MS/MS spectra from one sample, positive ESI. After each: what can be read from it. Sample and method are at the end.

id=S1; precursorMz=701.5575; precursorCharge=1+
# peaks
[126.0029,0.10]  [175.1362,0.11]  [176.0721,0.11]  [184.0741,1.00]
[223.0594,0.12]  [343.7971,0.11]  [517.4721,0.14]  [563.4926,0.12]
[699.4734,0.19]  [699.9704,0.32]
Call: Fragments are those of a sphingomyelin. Mass fits SM 34:2;O2, C39H77N2O6P, as [M+H]+. tR 547 s.

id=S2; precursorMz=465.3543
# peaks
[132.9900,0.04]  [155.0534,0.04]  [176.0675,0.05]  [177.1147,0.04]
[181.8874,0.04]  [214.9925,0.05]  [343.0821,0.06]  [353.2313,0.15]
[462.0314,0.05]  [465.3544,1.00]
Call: Unassigned. tR 511 s.

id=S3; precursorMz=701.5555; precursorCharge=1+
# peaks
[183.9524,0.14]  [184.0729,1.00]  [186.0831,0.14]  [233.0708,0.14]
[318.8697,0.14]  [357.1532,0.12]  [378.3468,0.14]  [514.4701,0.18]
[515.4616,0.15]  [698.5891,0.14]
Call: SM 34:2;O2, C39H77N2O6P, [M+H]+; sphingomyelin by its class-specific fragments. tR 500 s.
Fragment ions: 184.0729: C5H15NO4P+

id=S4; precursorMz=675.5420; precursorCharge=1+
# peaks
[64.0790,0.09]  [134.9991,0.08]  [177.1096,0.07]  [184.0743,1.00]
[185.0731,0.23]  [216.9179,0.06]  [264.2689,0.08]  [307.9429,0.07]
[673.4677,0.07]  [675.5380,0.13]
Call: [M+H]+ of SM 32:1;O2, C37H75N2O6P (rule-based lipid annotation). tR 515 s.
Fragment ions: 675.5380: C37H76N2O6P+ (precursor); 264.2689: C18H34N+

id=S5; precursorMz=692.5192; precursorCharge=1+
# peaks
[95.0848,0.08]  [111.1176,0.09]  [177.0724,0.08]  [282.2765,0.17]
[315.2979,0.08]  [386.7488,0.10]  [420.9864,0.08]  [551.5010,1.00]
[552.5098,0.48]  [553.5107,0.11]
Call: Lipid: PE 32:0 (C37H74NO8P, [M+H]+). tR 516 s.
Fragment ions: 551.5010: C35H67O4+; 282.2765: C18H36NO+; 111.1176: C8H15+; 95.0848: C7H11+

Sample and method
MS platform: maXis
Run type: blank
Project: CF Strains Todd Hewitt Agar
